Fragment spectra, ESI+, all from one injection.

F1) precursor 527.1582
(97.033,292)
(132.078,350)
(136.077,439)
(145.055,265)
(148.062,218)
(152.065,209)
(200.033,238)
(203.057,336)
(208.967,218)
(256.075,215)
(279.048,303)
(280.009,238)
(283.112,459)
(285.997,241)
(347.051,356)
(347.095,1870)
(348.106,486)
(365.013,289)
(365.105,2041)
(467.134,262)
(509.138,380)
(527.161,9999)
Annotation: The ion is C18H32NaO16+. Likely class: Organooxygen compounds. Confidence 0.99. Observed at 0.3 min.
Fragment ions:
347.095 = C12H20NaO10+
365.105 = C12H22NaO11+
467.134 = C16H28NaO14+ (loss of C2H4O2)
527.161 = precursor

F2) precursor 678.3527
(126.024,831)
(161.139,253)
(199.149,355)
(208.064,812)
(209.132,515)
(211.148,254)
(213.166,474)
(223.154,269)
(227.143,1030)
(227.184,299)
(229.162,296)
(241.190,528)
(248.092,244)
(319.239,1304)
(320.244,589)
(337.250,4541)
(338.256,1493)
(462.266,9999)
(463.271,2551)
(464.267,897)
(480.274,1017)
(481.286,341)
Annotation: C32H56NO12S+; most likely C32H55NO12S as [M+H]+. No structure assigned. Confidence 0.94. Observed at 4.1 min.
Chance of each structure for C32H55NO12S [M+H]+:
CC(CCC(=O)NCCS(=O)(=O)O)C1CCC2C3C(O)CC4CC(OC5OC(CO)C(O)C(O)C5O)CCC4(C)C3CC(O)C12C, p=0.43
none of these, p=0.57
Fragment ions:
208.064 = C7H14NO4S+
209.132 = C16H17+
213.166 = C13H25S+
227.143 = C16H19O+
337.250 = C24H33O+
338.256 = C16H36NO6+

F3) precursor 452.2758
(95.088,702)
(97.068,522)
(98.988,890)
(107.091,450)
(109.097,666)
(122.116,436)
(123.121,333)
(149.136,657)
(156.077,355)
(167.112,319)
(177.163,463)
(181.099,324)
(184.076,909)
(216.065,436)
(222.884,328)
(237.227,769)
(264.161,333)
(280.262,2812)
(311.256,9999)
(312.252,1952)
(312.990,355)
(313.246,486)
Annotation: The ion is C21H43NO7P+. Likely class: Glycerophospholipids. Confidence 0.97. Observed at 5.5 min.
Fragment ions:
177.163 = C13H21+
184.076 = C12H10NO+
280.262 = C18H34NO+
311.256 = C19H35O3+
312.252 = C18H34NO3+

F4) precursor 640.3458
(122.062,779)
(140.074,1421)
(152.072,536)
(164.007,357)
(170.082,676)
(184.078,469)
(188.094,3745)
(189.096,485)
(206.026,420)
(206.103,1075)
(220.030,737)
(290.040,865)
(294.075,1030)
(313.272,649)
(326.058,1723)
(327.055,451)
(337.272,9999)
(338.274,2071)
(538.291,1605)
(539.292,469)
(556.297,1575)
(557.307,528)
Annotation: C29H55NO12P+; most likely C29H54NO12P as [M+H]+. No structure assigned. Likely class: Glycerophospholipids. Confidence 0.94. Observed at 5.6 min.
Chance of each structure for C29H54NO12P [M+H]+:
CCCCCC=CCC=CCCCCCCCC(=O)OCC(O)COP(=O)(O)OCCNCC1(O)OCC(O)C(O)C1O, p=0.44
CCCCCC=CCC=CCCCCCCCC(=O)OC(CO)COP(=O)(O)OCCNCC1(O)OCC(O)C(O)C1O, p=0.27
Hexosyl LPE 18:2, CCCCCC=CCC=CCCCCCCCC(=O)OC(CO)COP(=O)(O)OCCNC1OC(CO)C(O)C(O)C1O, p=0.06
none of these, p=0.23
Fragment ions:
152.072 = C8H10NO2+
170.082 = C8H12NO3+
206.103 = C8H16NO5+
313.272 = C19H37O3+
337.272 = C21H37O3+
538.291 = C28H45NO7P+
557.307 = C25H50O11P+ (loss of C4H5NO)

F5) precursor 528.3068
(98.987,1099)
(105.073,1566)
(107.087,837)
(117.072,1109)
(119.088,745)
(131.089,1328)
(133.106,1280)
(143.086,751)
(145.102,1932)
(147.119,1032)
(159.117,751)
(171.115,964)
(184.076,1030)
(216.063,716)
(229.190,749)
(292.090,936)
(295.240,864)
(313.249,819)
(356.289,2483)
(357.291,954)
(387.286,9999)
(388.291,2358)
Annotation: The ion is C27H47NO7P+. Confidence 0.97. Observed at 6.0 min.
Fragment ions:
143.086 = C11H11+
145.102 = C11H13+
159.117 = C12H15+
184.076 = C12H10NO+
216.063 = C5H15NO6P+
387.286 = C25H39O3+

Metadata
Source given for the study: animalia
Mass spectrometer: maXis
Preparation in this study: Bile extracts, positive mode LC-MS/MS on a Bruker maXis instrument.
Method: positive mode LC-MS/MS, maXis
Material: bile
Study: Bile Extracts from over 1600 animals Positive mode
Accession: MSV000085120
